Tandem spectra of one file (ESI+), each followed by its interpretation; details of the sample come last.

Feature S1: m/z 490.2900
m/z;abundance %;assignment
86.0966;18.2;C5H12N+
104.1071;100.0;C5H14NO+
146.9821;21.7;C2H5NaO4P+
285.2421;10.8;C17H33O3+
431.2172;50.6;C19H37NaO7P+
432.2212;4.9;
490.2899;8.7;C22H46NNaO7P+ (precursor)
C22H46NO7P, seen as [M+Na]+: LPC 14:0. (lysophosphatidylcholine). It comes off at 5.6 min.

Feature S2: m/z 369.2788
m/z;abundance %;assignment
107.0856;10.6;C8H11+
115.0754;11.4;C6H11O2+
145.1013;17.2;C11H13+
147.1168;13.5;C11H15+
159.1171;16.1;C12H15+
161.1328;11.6;C12H17+
199.1487;17.7;C15H19+
213.1634;15.2;C16H21+
227.1434;12.0;C16H19O+
227.1798;11.2;C17H23+
275.0580;13.0;
319.2430;10.9;C24H31+
337.2539;16.8;C24H33O+
369.2798;100.0;C25H37O2+ (precursor)
Ion C25H37O2+, likely [M+H-2H2O]+ of C25H40O4; structure open. Class: Steroids and steroid derivatives. (p = 0.83). It comes off at 5.6 min.

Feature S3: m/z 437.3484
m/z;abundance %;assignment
60.0561;5.1;
70.0655;21.2;C4H8N+
81.0702;4.0;C6H9+
95.0856;4.1;C7H11+
112.0870;12.8;C5H10N3+
114.1027;3.3;C5H12N3+
115.0867;9.9;C5H11N2O+
116.0707;17.5;C5H10NO2+
130.0975;3.5;C5H12N3O+
158.0926;35.4;C6H12N3O2+
175.1192;19.3;C6H15N4O2+
378.2999;7.4;C23H40NO3+
420.3224;8.6;C24H42N3O3+
437.3491;100.0;C24H45N4O3+ (precursor)
Ion C24H45N4O3+, likely [M+H]+ of C24H44N4O3; structure open. Class: Carboxylic acids and derivatives. (p = 0.99). It comes off at 5.8 min.

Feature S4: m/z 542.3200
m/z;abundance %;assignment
67.0546;5.0;C5H7+
69.0702;3.3;
81.0701;7.3;C6H9+
86.0966;51.8;C5H12N+
95.0855;11.0;C7H11+
104.1071;100.0;C5H14NO+
105.1106;7.8;
146.9820;91.6;C2H5NaO4P+
184.0736;54.9;
337.2741;22.7;C21H37O3+
359.2563;3.4;
483.2483;42.9;C23H41NaO7P+
542.3226;18.5;C26H50NNaO7P+ (precursor)
Ion C26H50NNaO7P+, likely [M+Na]+ of C26H50NO7P; structure open. Class: Glycerophospholipids. (p = 0.95). It comes off at 5.8 min.

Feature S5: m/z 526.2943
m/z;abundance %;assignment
62.0605;11.0;C2H8NO+
67.0545;25.6;C5H7+
79.0544;28.7;C6H7+
81.0701;12.1;C6H9+
86.0966;25.9;
91.0545;11.6;C7H7+
93.0700;13.6;C7H9+
95.0860;10.1;C7H11+
104.1072;100.0;
107.0858;8.8;C8H11+
131.0859;9.8;C10H11+
232.8518;8.8;
385.2734;83.3;C25H37O3+
386.2768;9.0;
LPE 22:6, C27H44NO7P, [M+H]+; lysophosphatidylethanolamine by its class-specific fragments. The chain is known only by its carbons and double bonds. It comes off at 5.8 min.

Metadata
Organism: Mus musculus
Mass spectrometer: Q Exactive
This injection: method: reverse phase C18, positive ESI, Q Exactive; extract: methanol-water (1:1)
Dataset: ABX 3D Mouse Plates 1-16
